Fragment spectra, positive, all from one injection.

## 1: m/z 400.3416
43.0525 -- 5
60.0806 -- 15 "C3H10N+"
85.0274 -- 100 "C4H5O2+"
85.1000 -- 5 "C6H13+"
144.0962 -- 5
239.2292 -- 5
239.2466 -- 5
297.2518 -- 5
297.2978 -- 5
341.2499 -- 5
341.2810 -- 5
400.3431 -- 45 "precursor"
Best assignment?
Composition C23H46NO4+; not identified further. Likely class: Fatty Acyls. It comes off at 2.5 min.

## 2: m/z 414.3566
60.0785 -- 19
85.0288 -- 100 "C4H5O2+"
85.0391 -- 19
144.1013 -- 19 "C7H14NO2+"
355.2818 -- 38 "C21H39O4+ loss of C3H9N"
414.3505 -- 95
What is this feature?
Lipid: CAR 17:0 (C24H47NO4, [M+H]+). The spectrum gives chain length, not branching or attachment site. It comes off at 2.7 min.

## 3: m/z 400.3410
60.0806 -- 19 "C3H10N+"
85.0288 -- 100 "C4H5O2+"
239.2380 -- 5 "C16H31O+ loss of C7H15NO3"
341.2707 -- 12 "C20H37O4+ loss of C3H9N"
What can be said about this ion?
Composition C23H46NO4+; not identified further. Likely class: Fatty Acyls. It comes off at 2.7 min.

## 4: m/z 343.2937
57.0696 -- 5 "C4H9+"
95.0782 -- 5
109.0948 -- 5
183.1639 -- 5
230.2561 -- 5
240.2324 -- 100 "C15H30NO+ loss of C4H9NO2"
Best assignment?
Composition C19H39N2O3+; not identified further. Likely class: Carboxylic acids and derivatives. It comes off at 2.7 min.

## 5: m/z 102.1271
41.0398 -- 100 "C3H5+ loss of C3H11N"
43.0571 -- 63
53.0168 -- 14
60.0818 -- 7 "C3H10N+ loss of C3H6"
Annotation?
Composition C6H16N+; not identified further. Likely class: Organonitrogen compounds. It comes off at 2.7 min.

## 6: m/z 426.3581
60.0806 -- 9 "C3H10N+"
85.0274 -- 100 "C4H5O2+"
95.0849 -- 9 "C7H11+"
144.1062 -- 6
247.2500 -- 6
367.2950 -- 6
426.3579 -- 57 "precursor"
What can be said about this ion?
Composition C25H48NO4+; not identified further. Likely class: Fatty Acyls. It comes off at 2.6 min.

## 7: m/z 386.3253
60.0785 -- 7
85.0275 -- 100 "C4H5O2+"
113.1340 -- 7
144.0895 -- 7
243.2277 -- 7
327.2492 -- 15
327.2594 -- 7
What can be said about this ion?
Composition C22H44NO4+; not identified further. Likely class: Fatty Acyls. It comes off at 2.8 min.

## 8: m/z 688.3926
86.1024 -- 16
162.9436 -- 8
184.0645 -- 8
503.2935 -- 8
503.3282 -- 8
505.3290 -- 16
505.3416 -- 16
547.4456 -- 8 "C31H64O5P+ loss of C2KNO4"
547.4949 -- 8
627.3490 -- 16
629.3251 -- 100 "C30H55KO9P+ loss of C3H9N"
629.3498 -- 58
670.4304 -- 8
Best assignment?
Composition C33H64KNO9P+; not identified further. Likely class: Glycerophospholipids. Another ion of the same compound would help confirm this. It comes off at 2.7 min.

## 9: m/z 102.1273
41.0398 -- 100 "C3H5+ loss of C3H11N"
43.0184 -- 7
43.0543 -- 27 "C3H7+ loss of C3H9N"
102.1293 -- 7
Best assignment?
Composition C6H16N+; not identified further. Likely class: Organonitrogen compounds. It comes off at 2.7 min.

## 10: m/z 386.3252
60.0795 -- 20 "C3H10N+"
85.0275 -- 100 "C4H5O2+"
252.0862 -- 20
278.2092 -- 20
280.1439 -- 20
327.2414 -- 20
Annotation?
Composition C22H44NO4+; not identified further. Likely class: Fatty Acyls. It comes off at 2.7 min.

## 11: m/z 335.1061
69.0460 -- 5
70.0303 -- 5
87.0268 -- 5 "C4H7S+"
91.0495 -- 12 "C2H7N2O2+"
98.0219 -- 11
114.0355 -- 50 "C5H8NS+"
160.0417 -- 92 "C6H10NO2S+ loss of C10H9NO2"
176.0698 -- 100 "C10H10NO2+ loss of C6H9NO2S"
189.0682 -- 19
Which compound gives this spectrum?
Level 2: Penicillin G | C16H18N2O4S | [M+H]+ | CC1(C)SC2C(N=C(O)Cc3ccccc3)C(=O)N2C1C(=O)O. Compound class: Organic acids and derivatives / Carboxylic acids and derivatives. It comes off at 2.5 min.

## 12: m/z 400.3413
60.0817 -- 17 "C3H10N+"
85.0274 -- 100 "C4H5O2+"
109.1020 -- 6 "C8H13+"
144.0944 -- 6
239.2269 -- 9
297.3000 -- 6
341.2574 -- 9
400.3372 -- 47 "precursor"
Identity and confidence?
Composition C23H46NO4+; not identified further. Likely class: Fatty Acyls. It comes off at 2.6 min.

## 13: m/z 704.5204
184.0722 -- 100 "C5H15NO4P+"
704.5240 -- 51 "precursor"
Which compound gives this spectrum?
[M+H]+ of PC 30:1, C38H74NO8P. It comes off at 2.4 min.

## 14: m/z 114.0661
43.0304 -- 15
44.0503 -- 100 "C2H6N+ loss of C2H2N2O"
Annotation?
Composition C4H8N3O+; not identified further. May be an in-source fragment. It comes off at 2.7 min.

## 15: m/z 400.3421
60.0762 -- 5
71.0844 -- 5 "C5H11+"
85.0287 -- 100 "C4H5O2+"
95.0795 -- 5
144.1045 -- 9
144.1180 -- 5
239.2356 -- 9 "C16H31O+ loss of C7H15NO3"
297.2807 -- 5 "C19H37O2+ loss of C4H9NO2"
341.2627 -- 9
341.2834 -- 5
400.3457 -- 31 "precursor"
Annotation?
Composition C23H46NO4+; not identified further. Likely class: Fatty Acyls. It comes off at 2.6 min.

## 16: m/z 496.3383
104.1069 -- 42 "C5H14NO+"
124.9998 -- 6 "C2H6O4P+"
133.0791 -- 6
184.0720 -- 100 "C5H15NO4P+"
283.1765 -- 6
313.2652 -- 9
478.3429 -- 15
496.3439 -- 37 "precursor"
What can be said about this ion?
Level 3: LPC 16:0 | C24H50NO7P | [M+H]+. Branching and the place of the chain on the backbone are not determined. It comes off at 2.5 min.

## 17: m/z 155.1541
46.0659 -- 50 "C2H8N+ loss of C7H11N"
55.0526 -- 50
73.0767 -- 100 "C3H9N2+ loss of C6H10"
81.0694 -- 25 "C6H9+ loss of C3H10N2"
83.0859 -- 25 "C6H11+ loss of C3H8N2"
98.9799 -- 25
123.0499 -- 25
Best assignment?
C9H19N2+; most likely C9H18N2 as [M+H]+. No structure assigned. Likely class: Organonitrogen compounds. It comes off at 2.6 min.
Possible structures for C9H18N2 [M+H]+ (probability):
  46% N'-cyclohexyl-N,N-dimethylmethanimidamide, CN(C)C=NC1CCCCC1
  54% other

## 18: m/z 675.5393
184.0760 -- 100 "C12H10NO+"
675.5377 -- 16 "precursor"
What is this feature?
C37H76N2O6P+; most likely C37H75N2O6P as [M+H]+. No structure assigned. Likely class: Sphingolipids. It comes off at 2.8 min.

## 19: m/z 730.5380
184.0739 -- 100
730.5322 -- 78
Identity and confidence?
Fragments are those of a phosphatidylcholine. Mass fits PC 32:2, C40H76NO8P, as [M+H]+. It comes off at 2.4 min.

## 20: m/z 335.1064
70.0291 -- 6
70.0667 -- 6
87.0228 -- 6
91.0534 -- 14 "C7H7+ benzyl/tropylium"
98.0245 -- 21 "C4H4NO2+"
114.0324 -- 50
142.0304 -- 6 "C6H8NOS+ loss of C10H11NO3"
160.0416 -- 88 "C6H10NO2S+ loss of C10H9NO2"
176.0715 -- 100 "C10H10NO2+ loss of C6H9NO2S"
189.0622 -- 9
What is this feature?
Penicillin G, C16H18N2O4S, [M+H]+, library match (level 2). SMILES CC1(C)SC2C(N=C(O)Cc3ccccc3)C(=O)N2C1C(=O)O Isomers are not excluded. Belongs to Organic acids and derivatives > Carboxylic acids and derivatives. It comes off at 2.6 min.

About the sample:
Source: Homo sapiens
Mass spectrometer: ABI Sciex 6600 TripleTOF
Genotype: wild type
Material: Cultured cells
Strain: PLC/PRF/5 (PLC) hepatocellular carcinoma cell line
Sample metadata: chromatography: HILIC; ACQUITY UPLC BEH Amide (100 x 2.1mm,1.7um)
Dataset: A Mammalian Conserved Circular RNA CircLARP2 Regulates Hepatocellular Carcinoma Metastasis and Lipid Metabolism (Part 1)
